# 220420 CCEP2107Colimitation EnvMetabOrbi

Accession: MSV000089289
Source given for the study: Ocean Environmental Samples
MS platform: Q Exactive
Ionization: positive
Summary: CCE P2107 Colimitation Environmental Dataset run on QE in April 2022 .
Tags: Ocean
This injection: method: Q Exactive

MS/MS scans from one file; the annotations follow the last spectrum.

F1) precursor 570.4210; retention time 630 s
**tall [> 33 %]** 227.2008 [C14H27O2+]
**medium [8–33 %]** 89.0599 [C4H9O2+], 107.0857 [C8H11+], 119.0853 [C9H11+], 133.0860 [C6H13O3+], 95.0857 [C7H11+], 109.1011 [C8H13+], 135.0804 [C9H11O+], 93.0699 [C7H9+], 173.1326 [C13H17+], 81.0700 [C6H9+], 133.1016 [C10H13+]
**short [≤ 8 %]** 159.1173 [C12H15+], 147.1172 [C11H15+], 121.1012 [C9H13+], 105.0699 [C8H9+], 99.0443 [C5H7O2+], 95.0492 [C6H7O+]
F2) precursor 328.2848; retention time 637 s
**tall [> 33 %]** 296.2587 [C18H34NO2+ (loss of CH4O)]
**medium [8–33 %]** 95.0856 [C7H11+], 81.0701 [C6H9+], 109.1013 [C8H13+], 121.1013 [C9H13+], 135.1169 [C10H15+], 83.0857 [C6H11+], 233.2266 [C17H29+ (loss of C2H9NO3)], 97.1012 [C7H13+]
**short [≤ 8 %]** 149.1327 [C11H17+], 251.2373 [C17H31O+ (loss of C2H7NO2)], 278.2482 [C18H32NO+ (loss of CH6O2)], 250.2532 [C17H32N+ (loss of C2H6O3)], 123.1169 [C9H15+], 180.1749 [C12H22N+], 166.1593 [C11H20N+], 194.1904 [C13H24N+], 152.1435 [C10H18N+]
F3) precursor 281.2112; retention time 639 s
**tall [> 33 %]** 249.1852 [C16H25O2+ (loss of CH4O)], 189.1639 [C14H21+ (loss of C3H8O3)], 133.1012 [C10H13+], 105.0701 [C8H9+], 93.0699 [C7H9+], 81.0701 [C6H9+], 119.0858 [C9H11+], 95.0856 [C7H11+], 107.0856 [C8H11+], 231.1747 [C16H23O+ (loss of CH6O2)], 161.0963, 147.1169 [C11H15+], 249.1280, 121.1012 [C9H13+], 207.1744 [C14H23O+ (loss of C3H6O2)], 109.1013 [C8H13+], 281.2130 [C17H29O3+ precursor], 147.0804 [C10H11O+]
F4) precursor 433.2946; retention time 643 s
**tall [> 33 %]** 143.0705 [C7H11O3+]
**medium [8–33 %]** 83.0494 [C5H7O+], 125.0597 [C7H9O2+], 119.0858 [C9H11+], 95.0857 [C7H11+], 107.0858 [C8H11+], 93.0700 [C7H9+], 81.0702 [C6H9+], 133.1012 [C10H13+], 121.1011 [C9H13+], 109.1013 [C8H13+], 401.0983, 97.0650 [C6H9O+], 105.0699 [C8H9+], 135.1170 [C10H15+], 175.1483 [C13H19+], 157.1016 [C12H13+], 277.1587
F5) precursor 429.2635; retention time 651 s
**tall [> 33 %]** 429.2630 [C26H37O5+ precursor], 411.2532 [C26H35O4+ (loss of H2O)], 379.2274 [C25H31O3+ (loss of CH6O2)]
**medium [8–33 %]** 133.1010 [C10H13+], 81.0701 [C6H9+], 269.1537 [C18H21O2+], 397.2365, 107.0854 [C8H11+], 119.0854 [C9H11+], 109.1015 [C8H13+], 95.0853 [C7H11+], 121.1014 [C9H13+], 361.2183, 213.1634 [C16H21+], 105.0702 [C8H9+], 207.1381 [C13H19O2+], 159.1164 [C12H15+], 147.1176 [C11H15+]
F6) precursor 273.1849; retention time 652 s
**tall [> 33 %]** 273.1851 [C18H25O2+ precursor]
**medium [8–33 %]** 149.0602 [C9H9O2+], 217.1233 [C14H17O2+ (loss of C4H8)], 115.0749 [C6H11O2+], 109.1013 [C8H13+], 191.1436 [C13H19O+ (loss of C5H6O)], 75.0443 [C3H7O2+], 133.1010 [C10H13+], 217.1586 [C15H21O+ (loss of C3H4O)], 109.0647 [C7H9O+], 105.0698 [C8H9+], 231.1745 [C16H23O+ (loss of C2H2O)], 189.1280 [C13H17O+ (loss of C5H8O)]
**short [≤ 8 %]** 135.1170 [C10H15+], 213.1642 [C16H21+ (loss of C2H4O2)], 149.1324 [C11H17+], 151.0755 [C9H11O2+], 81.0700 [C6H9+]
F7) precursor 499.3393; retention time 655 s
**tall [> 33 %]** 89.0599 [C4H9O2+], 145.1225 [C8H17O2+]
**medium [8–33 %]** 243.0993 [C8H20O6P+]
**short [≤ 8 %]** 387.2155 [C16H36O8P+], 187.0379, 98.9843, 83.0857, 101.0962, 325.9812, 131.1068, 418.6728, 128.8724, 105.0705, 128.1334

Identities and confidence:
F1 (570.4210): Ion C28H60NO10+, likely [M+NH4]+ of C28H56O10; structure open.
Candidates for C28H56O10 [M+NH4]+, with the chance of each: CCCCCCCCCCCC(=O)OCCOCCOCCOCCOCCOCCOCCOCCO 49%; not listed 51%
F2 (328.2848): Ion C19H38NO3+, likely [M+H]+ of C19H37NO3; structure open.
F3 (281.2112): Ion formula C17H29O3+; adduct and structure open.
F4 (433.2946): Ion formula C26H41O5+; adduct and structure open.
F5 (429.2635): Ion formula C26H37O5+; adduct and structure open.
F6 (273.1849): Ion formula C18H25O2+; adduct and structure open.
F7 (499.3393): Ion C24H52O8P+, likely [M+H]+ of C24H51O8P; structure open.
